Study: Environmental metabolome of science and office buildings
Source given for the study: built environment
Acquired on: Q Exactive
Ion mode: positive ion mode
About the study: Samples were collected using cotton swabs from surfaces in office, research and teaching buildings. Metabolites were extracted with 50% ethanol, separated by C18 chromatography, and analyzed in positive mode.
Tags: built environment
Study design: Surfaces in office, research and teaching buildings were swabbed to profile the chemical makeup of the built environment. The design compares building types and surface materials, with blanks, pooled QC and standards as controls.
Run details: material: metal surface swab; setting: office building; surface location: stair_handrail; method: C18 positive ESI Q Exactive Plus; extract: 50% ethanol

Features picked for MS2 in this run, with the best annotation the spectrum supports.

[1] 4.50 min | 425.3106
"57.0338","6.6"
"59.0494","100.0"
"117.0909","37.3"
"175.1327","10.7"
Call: [M+H]+, C21H44O8, OCC(C)OCC(C)OCC(C)OCC(C)OCC(C)OCC(C)OCC(C)O, PPG (7) [level 2]. Compound class: Organic oxygen compounds / Organooxygen compounds.
Peak assignments: 175.1327: C9H19O3+; 117.0909: C6H13O2+; 59.0494: C3H7O+; 57.0338: C3H5O+

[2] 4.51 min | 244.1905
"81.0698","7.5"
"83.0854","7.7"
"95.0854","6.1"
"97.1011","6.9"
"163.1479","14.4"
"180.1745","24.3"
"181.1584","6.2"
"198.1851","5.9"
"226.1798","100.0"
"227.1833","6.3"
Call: Ion C13H26NO3+, likely [M+H]+ of C13H25NO3; structure open. Class: Fatty Acyls. Confidence 0.99.
Chance of each structure for C13H25NO3 [M+H]+: 13-amino-13-oxotridecanoic acid, NC(=O)CCCCCCCCCCCC(=O)O (in silico): 0.21; not listed: 0.79
Peak assignments: 226.1798: C13H24NO2+ loss of H2O; 198.1851: C12H24NO+ loss of CH2O2; 181.1584: C12H21O+ loss of CH5NO2; 180.1745: C12H22N+ loss of CH2O2 + H2O; 163.1479: C12H19+ loss of CH7NO3; 97.1011: C7H13+; 95.0854: C7H11+; 83.0854: C6H11+; 81.0698: C6H9+

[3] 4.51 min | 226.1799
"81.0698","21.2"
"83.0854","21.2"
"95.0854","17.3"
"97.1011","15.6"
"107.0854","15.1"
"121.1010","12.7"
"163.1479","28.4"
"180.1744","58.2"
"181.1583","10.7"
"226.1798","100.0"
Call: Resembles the [M+H-H2O]+ spectrum of FA 13:1;O2 (m/z 227.1642); the precursor differs by +HN -O. 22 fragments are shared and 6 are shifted. That gives C13H24NO2+. Suggests O replaced by NH (such as acid to amide). The link is tentative. Co-elutes with 2, which gives this ion as a fragment: possibly formed in the source.
Peak assignments: 226.1798: C13H24NO2+ (precursor); 181.1583: C12H21O+ loss of CH3NO; 180.1744: C12H22N+ loss of CH2O2; 163.1479: C12H19+ loss of CH5NO2; 121.1010: C9H13+; 107.0854: C8H11+; 97.1011: C7H13+; 95.0854: C7H11+; 83.0854: C6H11+; 81.0698: C6H9+

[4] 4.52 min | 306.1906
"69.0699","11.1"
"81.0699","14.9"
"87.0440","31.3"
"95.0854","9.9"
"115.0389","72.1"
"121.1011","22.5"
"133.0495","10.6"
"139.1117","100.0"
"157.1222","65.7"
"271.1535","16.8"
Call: Ion C14H28NO6+, likely [M+NH4]+ of C14H24O6; structure open. Confidence 0.99.
Peak assignments: 271.1535: C14H23O5+ loss of H2O + NH3; 157.1222: C9H17O2+; 139.1117: C9H15O+; 133.0495: C5H9O4+; 121.1011: C9H13+; 115.0389: C5H7O3+; 95.0854: C7H11+; 87.0440: C4H7O2+; 81.0699: C6H9+; 69.0699: C5H9+

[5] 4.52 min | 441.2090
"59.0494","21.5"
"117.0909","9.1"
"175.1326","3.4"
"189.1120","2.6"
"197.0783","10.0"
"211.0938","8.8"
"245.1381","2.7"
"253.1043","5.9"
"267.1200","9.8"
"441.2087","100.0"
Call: Ion C20H34NaO9+, likely [M+Na]+ of C20H34O9; structure open. Confidence 0.94.
Peak assignments: 441.2087: C20H34NaO9+ (precursor); 267.1200: C12H20NaO5+; 253.1043: C11H18NaO5+; 245.1381: C12H21O5+; 211.0938: C9H16NaO4+; 197.0783: C8H14NaO4+; 189.1120: C9H17O4+; 175.1326: C9H19O3+; 117.0909: C6H13O2+; 59.0494: C3H7O+

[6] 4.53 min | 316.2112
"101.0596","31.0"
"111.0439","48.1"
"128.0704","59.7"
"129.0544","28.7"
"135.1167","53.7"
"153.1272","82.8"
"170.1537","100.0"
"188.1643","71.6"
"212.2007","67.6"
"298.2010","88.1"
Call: Ion C16H30NO5+, likely [M+H]+ of C16H29NO5; structure open. Confidence 0.77.
Peak assignments: 298.2010: C16H28NO4+ loss of H2O; 212.2007: C13H26NO+; 188.1643: C10H22NO2+; 170.1537: C10H20NO+; 153.1272: C10H17O+; 135.1167: C10H15+; 129.0544: C6H9O3+; 128.0704: C6H10NO2+; 111.0439: C6H7O2+; 101.0596: C5H9O2+

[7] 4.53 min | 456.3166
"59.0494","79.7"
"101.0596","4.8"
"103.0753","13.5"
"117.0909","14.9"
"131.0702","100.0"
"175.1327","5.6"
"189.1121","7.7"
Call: Ion C21H46NO9+, likely [M+NH4]+ of C21H42O9; structure open. Confidence 0.97.
Chance of each structure for C21H42O9 [M+NH4]+: CC(O)COC(C)COC(C)COC(C)COC(C)COC(C)COC(C)C(=O)O (in silico): 0.15; CC(O)COC(C)COC(C)COC(C)COC(C)COC(C)COCCC(=O)O: 0.05; not listed: 0.80
Peak assignments: 189.1121: C9H17O4+; 175.1327: C9H19O3+; 131.0702: C6H11O3+; 117.0909: C6H13O2+; 103.0753: C5H11O2+; 101.0596: C5H9O2+; 59.0494: C3H7O+

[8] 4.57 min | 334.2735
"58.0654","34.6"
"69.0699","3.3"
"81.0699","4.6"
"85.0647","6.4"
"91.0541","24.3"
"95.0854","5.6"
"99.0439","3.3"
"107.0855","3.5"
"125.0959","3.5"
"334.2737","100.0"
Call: Ion C21H36NO2+, likely [M]+ of C21H36NO2; structure open. Class: Benzene and substituted derivatives. Confidence 0.79.
Peak assignments: 334.2737: C21H36NO2+ (precursor); 125.0959: C8H13O+; 107.0855: C8H11+; 99.0439: C5H7O2+; 95.0854: C7H11+; 91.0541: C7H7+; 85.0647: C5H9O+; 81.0699: C6H9+; 69.0699: C5H9+; 58.0654: C3H8N+

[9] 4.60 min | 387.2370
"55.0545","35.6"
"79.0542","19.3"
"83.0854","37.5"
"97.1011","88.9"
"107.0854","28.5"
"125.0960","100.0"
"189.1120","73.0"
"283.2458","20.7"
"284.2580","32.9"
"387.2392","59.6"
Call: Ion formula C20H35O7+; adduct and structure open. Confidence 1.00.
Peak assignments: 387.2392: C20H35O7+ (precursor); 189.1120: C9H17O4+; 125.0960: C8H13O+; 107.0854: C8H11+; 97.1011: C7H13+; 83.0854: C6H11+; 79.0542: C6H7+; 55.0545: C4H7+

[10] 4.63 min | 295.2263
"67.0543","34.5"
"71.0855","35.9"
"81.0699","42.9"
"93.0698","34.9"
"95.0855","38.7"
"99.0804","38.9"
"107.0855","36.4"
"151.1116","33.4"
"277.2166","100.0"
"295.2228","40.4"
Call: Ion formula C18H31O3+; adduct and structure open. Confidence 1.00.
Peak assignments: 277.2166: C18H29O2+ loss of H2O; 151.1116: C10H15O+; 107.0855: C8H11+; 99.0804: C6H11O+; 95.0855: C7H11+; 93.0698: C7H9+; 81.0699: C6H9+; 71.0855: C5H11+; 67.0543: C5H7+

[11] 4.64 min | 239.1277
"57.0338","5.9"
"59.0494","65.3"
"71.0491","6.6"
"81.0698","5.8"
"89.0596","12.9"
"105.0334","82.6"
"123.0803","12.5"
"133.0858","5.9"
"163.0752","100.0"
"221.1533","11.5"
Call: Ion formula C13H19O4+; adduct and structure open. Class: Benzene and substituted derivatives. Confidence 1.00.
Peak assignments: 163.0752: C10H11O2+ loss of C3H8O2; 133.0858: C6H13O3+; 123.0803: C8H11O+; 105.0334: C7H5O+; 89.0596: C4H9O2+; 81.0698: C6H9+; 71.0491: C4H7O+; 59.0494: C3H7O+; 57.0338: C3H5O+

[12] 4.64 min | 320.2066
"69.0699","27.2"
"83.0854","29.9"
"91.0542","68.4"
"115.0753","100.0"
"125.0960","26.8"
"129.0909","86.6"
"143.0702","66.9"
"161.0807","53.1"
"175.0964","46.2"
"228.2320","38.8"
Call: Ion formula C15H30NO6+; adduct and structure open. Confidence 0.98.
Peak assignments: 175.0964: C8H15O4+; 161.0807: C7H13O4+; 143.0702: C7H11O3+; 129.0909: C7H13O2+; 125.0960: C8H13O+; 115.0753: C6H11O2+; 91.0542: C7H7+; 83.0854: C6H11+; 69.0699: C5H9+

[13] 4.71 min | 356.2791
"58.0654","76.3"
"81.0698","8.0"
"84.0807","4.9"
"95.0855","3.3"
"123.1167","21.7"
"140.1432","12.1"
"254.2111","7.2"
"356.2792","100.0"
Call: Ion formula C20H38NO4+; adduct and structure open. Class: Fatty Acyls. Confidence 1.00.
Peak assignments: 356.2792: C20H38NO4+ (precursor); 254.2111: C15H28NO2+; 140.1432: C9H18N+; 123.1167: C9H15+; 95.0855: C7H11+; 84.0807: C5H10N+; 81.0698: C6H9+; 58.0654: C3H8N+

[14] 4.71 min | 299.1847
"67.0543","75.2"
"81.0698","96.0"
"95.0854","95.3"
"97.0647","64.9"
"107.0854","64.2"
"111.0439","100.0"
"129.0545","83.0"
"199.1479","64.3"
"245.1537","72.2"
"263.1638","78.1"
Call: Ion formula C16H27O5+; adduct and structure open. Confidence 0.92.
Peak assignments: 263.1638: C16H23O3+ loss of 2 H2O; 245.1537: C16H21O2+ loss of 3 H2O; 199.1479: C15H19+; 129.0545: C6H9O3+; 111.0439: C6H7O2+; 107.0854: C8H11+; 97.0647: C6H9O+; 95.0854: C7H11+; 81.0698: C6H9+; 67.0543: C5H7+

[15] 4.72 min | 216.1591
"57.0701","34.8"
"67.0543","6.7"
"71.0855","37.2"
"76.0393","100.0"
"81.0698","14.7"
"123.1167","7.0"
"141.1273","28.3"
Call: Ion C11H22NO3+, likely [M+H]+ of C11H21NO3; structure open. Class: Carboxylic acids and derivatives. Confidence 0.98.
Chance of each structure for C11H21NO3 [M+H]+: N-Nonanoylglycine, CCCCCCCCC(=O)NCC(=O)O: 0.25; not listed: 0.75
Peak assignments: 141.1273: C9H17O+ loss of C2H5NO2; 123.1167: C9H15+ loss of C2H7NO3; 81.0698: C6H9+; 76.0393: C2H6NO2+; 71.0855: C5H11+; 67.0543: C5H7+; 57.0701: C4H9+

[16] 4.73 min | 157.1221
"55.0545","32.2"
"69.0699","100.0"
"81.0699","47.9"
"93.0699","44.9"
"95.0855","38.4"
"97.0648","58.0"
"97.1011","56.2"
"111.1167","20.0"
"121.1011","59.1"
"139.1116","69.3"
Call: Ion formula C9H17O2+; adduct and structure open. Class: Lactones. Confidence 1.00.
Peak assignments: 139.1116: C9H15O+ loss of H2O; 121.1011: C9H13+ loss of 2 H2O; 111.1167: C8H15+ loss of CH2O2; 97.1011: C7H13+ loss of C2H4O2; 97.0648: C6H9O+ loss of C3H8O; 95.0855: C7H11+ loss of C2H6O2; 93.0699: C7H9+ loss of C2H8O2; 81.0699: C6H9+ loss of C3H8O2; 69.0699: C5H9+ loss of C4H8O2; 55.0545: C4H7+

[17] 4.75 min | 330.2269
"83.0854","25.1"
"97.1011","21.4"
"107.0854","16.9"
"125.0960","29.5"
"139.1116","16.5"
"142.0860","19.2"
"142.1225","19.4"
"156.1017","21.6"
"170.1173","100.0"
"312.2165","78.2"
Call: Ion formula C17H32NO5+; adduct and structure open. Confidence 1.00.
Peak assignments: 312.2165: C17H30NO4+ loss of H2O; 170.1173: C9H16NO2+; 156.1017: C8H14NO2+; 142.1225: C8H16NO+; 142.0860: C7H12NO2+; 139.1116: C9H15O+; 125.0960: C8H13O+; 107.0854: C8H11+; 97.1011: C7H13+; 83.0854: C6H11+

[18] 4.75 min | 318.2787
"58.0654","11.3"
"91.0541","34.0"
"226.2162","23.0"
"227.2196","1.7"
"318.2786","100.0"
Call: Ion formula C21H36NO+; adduct and structure open. Class: Benzene and substituted derivatives. Confidence 1.00.
Peak assignments: 318.2786: C21H36NO+ (precursor); 226.2162: C14H28NO+ loss of C7H8; 91.0541: C7H7+; 58.0654: C3H8N+

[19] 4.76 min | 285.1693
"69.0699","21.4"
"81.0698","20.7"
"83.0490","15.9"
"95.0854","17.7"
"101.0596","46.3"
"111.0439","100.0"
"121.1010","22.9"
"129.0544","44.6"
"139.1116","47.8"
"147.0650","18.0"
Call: Ion formula C15H25O5+; adduct and structure open. Confidence 0.99.
Peak assignments: 147.0650: C6H11O4+; 139.1116: C9H15O+; 129.0544: C6H9O3+; 121.1010: C9H13+; 111.0439: C6H7O2+; 101.0596: C5H9O2+; 95.0854: C7H11+; 83.0490: C5H7O+; 81.0698: C6H9+; 69.0699: C5H9+

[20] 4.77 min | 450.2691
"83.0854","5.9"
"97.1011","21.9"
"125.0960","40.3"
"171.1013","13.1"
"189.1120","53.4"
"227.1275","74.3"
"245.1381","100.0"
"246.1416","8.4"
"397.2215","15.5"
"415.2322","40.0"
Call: Ion formula probably C21H40NO9+.
Peak assignments: 415.2322: C21H35O8+ loss of H2O + NH3; 397.2215: C21H33O7+ loss of 2 H2O + NH3; 245.1381: C12H21O5+; 227.1275: C12H19O4+; 189.1120: C9H17O4+; 171.1013: C9H15O3+; 125.0960: C8H13O+; 97.1011: C7H13+; 83.0854: C6H11+

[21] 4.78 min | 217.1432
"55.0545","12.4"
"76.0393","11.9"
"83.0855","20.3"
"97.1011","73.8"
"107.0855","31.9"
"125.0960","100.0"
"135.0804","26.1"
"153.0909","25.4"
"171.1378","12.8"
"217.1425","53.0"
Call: Ion formula C11H21O4+; adduct and structure open. Confidence 1.00.
Peak assignments: 217.1425: C11H21O4+ (precursor); 171.1378: C10H19O2+ loss of CH2O2; 153.0909: C9H13O2+ loss of C2H8O2; 135.0804: C9H11O+ loss of C2H10O3; 125.0960: C8H13O+ loss of C3H8O3; 107.0855: C8H11+; 97.1011: C7H13+; 83.0855: C6H11+; 55.0545: C4H7+

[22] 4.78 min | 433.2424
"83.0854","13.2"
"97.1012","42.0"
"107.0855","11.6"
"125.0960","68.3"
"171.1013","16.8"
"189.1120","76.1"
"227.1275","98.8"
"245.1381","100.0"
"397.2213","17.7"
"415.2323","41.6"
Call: Ion formula probably C21H37O9+.
Peak assignments: 415.2323: C21H35O8+ loss of H2O; 397.2213: C21H33O7+ loss of 2 H2O; 245.1381: C12H21O5+; 227.1275: C12H19O4+; 189.1120: C9H17O4+; 171.1013: C9H15O3+; 125.0960: C8H13O+; 107.0855: C8H11+; 97.1012: C7H13+; 83.0854: C6H11+

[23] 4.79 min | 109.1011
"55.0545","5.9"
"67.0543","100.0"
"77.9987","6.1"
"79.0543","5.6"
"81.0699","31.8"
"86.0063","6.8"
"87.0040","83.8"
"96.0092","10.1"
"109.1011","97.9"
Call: Ion formula C8H13+; adduct and structure open. Confidence 1.00.
Peak assignments: 109.1011: C8H13+ (precursor); 81.0699: C6H9+ loss of C2H4; 79.0543: C6H7+ loss of C2H6; 67.0543: C5H7+ loss of C3H6; 55.0545: C4H7+ loss of C4H6

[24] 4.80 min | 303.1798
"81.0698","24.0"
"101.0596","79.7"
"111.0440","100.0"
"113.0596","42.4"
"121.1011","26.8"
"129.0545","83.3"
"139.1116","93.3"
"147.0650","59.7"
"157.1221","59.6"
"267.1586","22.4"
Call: Ion formula C15H27O6+; adduct and structure open. Confidence 1.00.
Peak assignments: 267.1586: C15H23O4+ loss of 2 H2O; 157.1221: C9H17O2+; 147.0650: C6H11O4+; 139.1116: C9H15O+; 129.0545: C6H9O3+; 121.1011: C9H13+; 113.0596: C6H9O2+; 111.0440: C6H7O2+; 101.0596: C5H9O2+; 81.0698: C6H9+

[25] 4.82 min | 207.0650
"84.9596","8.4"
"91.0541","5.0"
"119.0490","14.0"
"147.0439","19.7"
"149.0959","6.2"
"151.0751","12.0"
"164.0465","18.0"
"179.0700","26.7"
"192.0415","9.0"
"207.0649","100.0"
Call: Ion formula C11H11O4+; adduct and structure open. Confidence 1.00.
Peak assignments: 207.0649: C11H11O4+ (precursor); 192.0415: C10H8O4+•; 179.0700: C10H11O3+ loss of CO; 164.0465: C9H8O3+•; 151.0751: C9H11O2+ loss of C2O2; 147.0439: C9H7O2+ loss of C2H4O2; 119.0490: C8H7O+ loss of C3H4O3; 91.0541: C7H7+

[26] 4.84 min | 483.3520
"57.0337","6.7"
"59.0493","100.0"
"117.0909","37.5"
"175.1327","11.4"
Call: C24H50O9, seen as [M+H]+. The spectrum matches PPG (8), C(OC(C)COC(C)COC(C)CO)C(C)OCC(C)OCC(C)OCC(C)OCC(C)O (MSI level 2). (Organooxygen compounds).
Peak assignments: 175.1327: C9H19O3+; 117.0909: C6H13O2+; 59.0493: C3H7O+; 57.0337: C3H5O+

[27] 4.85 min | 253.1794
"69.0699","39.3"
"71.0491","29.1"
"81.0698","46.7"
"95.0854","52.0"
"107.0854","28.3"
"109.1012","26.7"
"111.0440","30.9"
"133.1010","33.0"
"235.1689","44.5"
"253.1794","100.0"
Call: Ion formula C15H25O3+; adduct and structure open. Confidence 0.99.
Peak assignments: 253.1794: C15H25O3+ (precursor); 235.1689: C15H23O2+ loss of H2O; 133.1010: C10H13+; 111.0440: C6H7O2+; 109.1012: C8H13+; 107.0854: C8H11+; 95.0854: C7H11+; 81.0698: C6H9+; 71.0491: C4H7O+; 69.0699: C5H9+

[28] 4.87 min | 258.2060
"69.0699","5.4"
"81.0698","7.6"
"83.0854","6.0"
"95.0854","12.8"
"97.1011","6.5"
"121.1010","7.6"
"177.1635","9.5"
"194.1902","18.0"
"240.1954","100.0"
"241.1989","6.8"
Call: Ion C14H28NO3+, likely [M+H]+ of C14H27NO3; structure open. Class: Fatty Acyls. Confidence 0.99.
Chance of each structure for C14H27NO3 [M+H]+: 14-amino-14-oxotetradecanoic acid, NC(=O)CCCCCCCCCCCCC(=O)O (in silico): 0.12; 14-amino-7-oxotetradecanoic acid, NCCCCCCCC(=O)CCCCCC(=O)O: 0.06; not listed: 0.82
Peak assignments: 240.1954: C14H26NO2+ loss of H2O; 194.1902: C13H24N+ loss of CH2O2 + H2O; 177.1635: C13H21+ loss of CH7NO3; 121.1010: C9H13+; 97.1011: C7H13+; 95.0854: C7H11+; 83.0854: C6H11+; 81.0698: C6H9+; 69.0699: C5H9+

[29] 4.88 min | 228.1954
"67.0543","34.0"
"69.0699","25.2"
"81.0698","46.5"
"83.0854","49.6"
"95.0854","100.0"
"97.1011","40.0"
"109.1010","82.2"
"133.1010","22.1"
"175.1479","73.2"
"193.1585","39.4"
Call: Ion formula C13H26NO2+; adduct and structure open. Class: Fatty Acyls. Confidence 1.00.
Peak assignments: 193.1585: C13H21O+ loss of H2O + NH3; 175.1479: C13H19+ loss of 2 H2O + NH3; 133.1010: C10H13+ loss of C3H13NO2; 109.1010: C8H13+; 97.1011: C7H13+; 95.0854: C7H11+; 83.0854: C6H11+; 81.0698: C6H9+; 69.0699: C5H9+; 67.0543: C5H7+

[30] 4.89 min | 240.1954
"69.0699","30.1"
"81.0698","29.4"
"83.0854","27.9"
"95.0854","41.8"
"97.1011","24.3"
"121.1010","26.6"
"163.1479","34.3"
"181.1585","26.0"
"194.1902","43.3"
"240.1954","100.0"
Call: Ion formula C14H26NO2+; adduct and structure open. Confidence 1.00. Co-elutes with 28, which gives this ion as a fragment: possibly formed in the source.
Peak assignments: 240.1954: C14H26NO2+ (precursor); 194.1902: C13H24N+ loss of CH2O2; 181.1585: C12H21O+ loss of C2H5NO; 163.1479: C12H19+ loss of C2H7NO2; 121.1010: C9H13+; 97.1011: C7H13+; 95.0854: C7H11+; 83.0854: C6H11+; 81.0698: C6H9+; 69.0699: C5H9+

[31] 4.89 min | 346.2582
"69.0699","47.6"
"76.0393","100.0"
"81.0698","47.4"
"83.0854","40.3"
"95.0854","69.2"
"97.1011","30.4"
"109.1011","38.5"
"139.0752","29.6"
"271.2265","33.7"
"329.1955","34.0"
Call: Ion C18H36NO5+, likely [M+H]+ of C18H35NO5; structure open. Class: Carboxylic acids and derivatives. Confidence 0.96.
Peak assignments: 271.2265: C16H31O3+ loss of C2H5NO2; 139.0752: C8H11O2+; 109.1011: C8H13+; 97.1011: C7H13+; 95.0854: C7H11+; 83.0854: C6H11+; 81.0698: C6H9+; 76.0393: C2H6NO2+; 69.0699: C5H9+

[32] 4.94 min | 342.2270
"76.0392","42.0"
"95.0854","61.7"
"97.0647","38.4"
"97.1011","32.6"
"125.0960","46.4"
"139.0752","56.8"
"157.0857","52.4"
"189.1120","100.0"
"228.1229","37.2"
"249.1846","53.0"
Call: Ion formula C18H32NO5+; adduct and structure open. Confidence 0.97.
Peak assignments: 249.1846: C16H25O2+ loss of C2H7NO3; 228.1229: C11H18NO4+; 189.1120: C9H17O4+; 157.0857: C8H13O3+; 139.0752: C8H11O2+; 125.0960: C8H13O+; 97.1011: C7H13+; 97.0647: C6H9O+; 95.0854: C7H11+; 76.0392: C2H6NO2+

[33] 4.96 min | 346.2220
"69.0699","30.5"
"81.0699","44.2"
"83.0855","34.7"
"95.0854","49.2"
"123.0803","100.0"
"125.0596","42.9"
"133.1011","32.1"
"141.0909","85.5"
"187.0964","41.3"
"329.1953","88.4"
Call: Ion formula C17H32NO6+; adduct and structure open. Confidence 0.97.
Peak assignments: 329.1953: C17H29O6+ loss of NH3; 187.0964: C9H15O4+; 141.0909: C8H13O2+; 133.1011: C10H13+; 125.0596: C7H9O2+; 123.0803: C8H11O+; 95.0854: C7H11+; 83.0855: C6H11+; 81.0699: C6H9+; 69.0699: C5H9+

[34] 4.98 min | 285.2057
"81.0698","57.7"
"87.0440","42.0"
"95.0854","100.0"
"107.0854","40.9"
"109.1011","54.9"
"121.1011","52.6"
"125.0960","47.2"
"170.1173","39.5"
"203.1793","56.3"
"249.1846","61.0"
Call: Ion formula C16H29O4+; adduct and structure open. Confidence 1.00.
Peak assignments: 249.1846: C16H25O2+ loss of 2 H2O; 203.1793: C15H23+ loss of CH6O4; 125.0960: C8H13O+; 121.1011: C9H13+; 109.1011: C8H13+; 107.0854: C8H11+; 95.0854: C7H11+; 87.0440: C4H7O2+; 81.0698: C6H9+

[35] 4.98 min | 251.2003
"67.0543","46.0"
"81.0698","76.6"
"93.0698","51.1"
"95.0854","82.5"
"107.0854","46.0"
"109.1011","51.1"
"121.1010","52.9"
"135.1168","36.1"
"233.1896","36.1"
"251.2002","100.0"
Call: Ion formula C16H27O2+; adduct and structure open. Class: Fatty Acyls. Confidence 1.00.
Peak assignments: 251.2002: C16H27O2+ (precursor); 233.1896: C16H25O+ loss of H2O; 135.1168: C10H15+; 121.1010: C9H13+; 109.1011: C8H13+; 107.0854: C8H11+; 95.0854: C7H11+; 93.0698: C7H9+; 81.0698: C6H9+; 67.0543: C5H7+

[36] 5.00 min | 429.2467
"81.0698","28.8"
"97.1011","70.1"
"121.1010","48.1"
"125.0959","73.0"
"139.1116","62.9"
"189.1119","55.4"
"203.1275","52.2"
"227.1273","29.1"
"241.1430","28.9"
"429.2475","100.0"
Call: Ion formula C22H37O8+; adduct and structure open. Confidence 0.98.
Peak assignments: 429.2475: C22H37O8+ (precursor); 241.1430: C13H21O4+; 227.1273: C12H19O4+; 203.1275: C10H19O4+; 189.1119: C9H17O4+; 139.1116: C9H15O+; 125.0959: C8H13O+; 121.1010: C9H13+; 97.1011: C7H13+; 81.0698: C6H9+

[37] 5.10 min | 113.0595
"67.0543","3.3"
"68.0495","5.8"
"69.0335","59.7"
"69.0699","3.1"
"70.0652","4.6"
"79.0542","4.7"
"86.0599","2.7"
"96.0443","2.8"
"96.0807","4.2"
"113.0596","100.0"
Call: Ion formula C6H9O2+; adduct and structure open. Confidence 1.00.
Chance of each structure for C6H10O3 [M+H-H2O]+: (Hydroxyethyl)methacrylate, C=C(C)C(=O)OCCO: 0.39; not listed: 0.61
Peak assignments: 113.0596: C6H9O2+ (precursor); 69.0699: C5H9+ loss of CO2; 69.0335: C4H5O+ loss of C2H4O; 67.0543: C5H7+ loss of CH2O2

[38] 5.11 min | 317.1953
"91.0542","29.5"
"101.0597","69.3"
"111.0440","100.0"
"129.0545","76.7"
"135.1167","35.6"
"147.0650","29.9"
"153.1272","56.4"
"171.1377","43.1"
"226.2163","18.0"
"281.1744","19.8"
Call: Ion formula C16H29O6+; adduct and structure open. Confidence 1.00.
Peak assignments: 281.1744: C16H25O4+ loss of 2 H2O; 171.1377: C10H19O2+; 153.1272: C10H17O+; 147.0650: C6H11O4+; 135.1167: C10H15+; 129.0545: C6H9O3+; 111.0440: C6H7O2+; 101.0597: C5H9O2+; 91.0542: C7H7+
